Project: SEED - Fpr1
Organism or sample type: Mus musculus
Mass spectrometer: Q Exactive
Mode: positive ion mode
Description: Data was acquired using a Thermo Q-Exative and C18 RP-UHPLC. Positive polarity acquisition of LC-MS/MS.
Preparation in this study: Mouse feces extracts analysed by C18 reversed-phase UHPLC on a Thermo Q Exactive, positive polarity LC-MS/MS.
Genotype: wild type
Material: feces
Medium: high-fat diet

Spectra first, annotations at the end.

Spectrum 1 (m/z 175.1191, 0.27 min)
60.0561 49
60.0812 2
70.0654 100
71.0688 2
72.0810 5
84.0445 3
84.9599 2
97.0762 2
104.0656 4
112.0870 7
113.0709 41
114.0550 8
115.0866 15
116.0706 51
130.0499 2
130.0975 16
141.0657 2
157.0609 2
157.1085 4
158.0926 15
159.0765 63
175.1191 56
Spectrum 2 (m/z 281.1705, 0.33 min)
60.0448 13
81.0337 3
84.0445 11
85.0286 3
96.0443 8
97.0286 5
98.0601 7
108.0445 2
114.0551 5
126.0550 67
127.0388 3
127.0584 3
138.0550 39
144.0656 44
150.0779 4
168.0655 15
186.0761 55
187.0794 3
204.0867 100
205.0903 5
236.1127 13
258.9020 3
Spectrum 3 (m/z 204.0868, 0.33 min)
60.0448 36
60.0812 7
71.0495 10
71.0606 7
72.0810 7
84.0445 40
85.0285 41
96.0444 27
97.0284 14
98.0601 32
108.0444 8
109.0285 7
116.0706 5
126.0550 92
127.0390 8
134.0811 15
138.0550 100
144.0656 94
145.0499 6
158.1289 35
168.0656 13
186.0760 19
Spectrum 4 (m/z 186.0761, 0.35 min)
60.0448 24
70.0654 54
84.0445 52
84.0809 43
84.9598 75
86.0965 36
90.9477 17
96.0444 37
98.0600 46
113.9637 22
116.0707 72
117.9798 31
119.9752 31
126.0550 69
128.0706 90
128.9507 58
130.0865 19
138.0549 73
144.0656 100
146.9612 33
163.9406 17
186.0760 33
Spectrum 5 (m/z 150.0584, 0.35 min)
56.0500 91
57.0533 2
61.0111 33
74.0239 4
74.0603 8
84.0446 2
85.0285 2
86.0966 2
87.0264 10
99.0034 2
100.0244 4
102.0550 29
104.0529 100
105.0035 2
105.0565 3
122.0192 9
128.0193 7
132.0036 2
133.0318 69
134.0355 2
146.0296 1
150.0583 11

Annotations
1 (175.1191): Arginine, NC(N)=NCCCC(N)C(=O)O; C6H14N4O2, [M+H]+. No standard was run.
Possible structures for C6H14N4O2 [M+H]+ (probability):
  Arginine, NC(N)=NCCCC(N)C(=O)O: 0.93
  other: 0.07
Assigned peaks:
  175.1191: precursor
  158.0926: C6H12N3O2+
  130.0975: C5H12N3O+
  116.0706: C5H10NO2+
  115.0866: C5H11N2O+
  114.0550: C5H8NO2+
  113.0709: C5H9N2O+
  112.0870: C5H10N3+
  72.0810: C4H10N+
  70.0654: C4H8N+
2 (281.1705): C11H25N2O6+; most likely C11H21NO6 as [M+NH4]+. No structure assigned.
Possible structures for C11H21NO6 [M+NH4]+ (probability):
  CC(=O)NC1C(OC(C)C)OC(CO)C(O)C1O: 0.41
  CCCOC1OC(CO)C(O)C(O)C1NC(C)=O: 0.26
  other: 0.33
Assigned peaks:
  236.1127: C9H18NO6+
  204.0867: C8H14NO5+
  186.0761: C8H12NO4+
  168.0655: C8H10NO3+
  144.0656: C6H10NO3+
  138.0550: C7H8NO2+
  126.0550: C6H8NO2+
  114.0551: C5H8NO2+
  98.0601: C5H8NO+
  97.0286: C5H5O2+
  96.0443: C5H6NO+
  84.0445: C4H6NO+
  60.0448: C2H6NO+
3 (204.0868): Ion formula C8H14NO5+; adduct and structure open. Likely class: Organooxygen compounds. Possibly formed in the source. Confidence 1.00.
Assigned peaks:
  186.0760: C8H12NO4+
  168.0656: C8H10NO3+
  145.0499: C6H9O4+
  144.0656: C6H10NO3+
  138.0550: C7H8NO2+
  134.0811: C5H12NO3+
  127.0390: C6H7O3+
  126.0550: C6H8NO2+
  116.0706: C5H10NO2+
  109.0285: C6H5O2+
  108.0444: C6H6NO+
  98.0601: C5H8NO+
  97.0284: C5H5O2+
  96.0444: C5H6NO+
  85.0285: C4H5O2+
  84.0445: C4H6NO+
  72.0810: C4H10N+
  71.0495: C4H7O+
  60.0812: C3H10N+
  60.0448: C2H6NO+
4 (186.0761): Ion formula C8H12NO4+; adduct and structure open. Possibly formed in the source.
Assigned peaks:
  186.0760: precursor
  144.0656: C6H10NO3+
  138.0549: C7H8NO2+
  130.0865: C6H12NO2+
  128.0706: C6H10NO2+
  126.0550: C6H8NO2+
  116.0707: C5H10NO2+
  98.0600: C5H8NO+
  96.0444: C5H6NO+
  86.0965: C5H12N+
  84.0809: C5H10N+
  84.0445: C4H6NO+
  70.0654: C4H8N+
  60.0448: C2H6NO+
5 (150.0584): Neutral formula C5H11NO2S ([M+H]+); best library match Methionine, SMILES C(=O)(O)C(N)CCSC.
Assigned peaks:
  150.0583: precursor
  133.0318: C5H9O2S+
  104.0529: C4H10NS+
  102.0550: C4H8NO2+
  87.0264: C4H7S+
  85.0285: C4H5O2+
  84.0446: C4H6NO+
  74.0603: C3H8NO+
  74.0239: C2H4NO2+
  61.0111: C2H5S+
  56.0500: C3H6N+
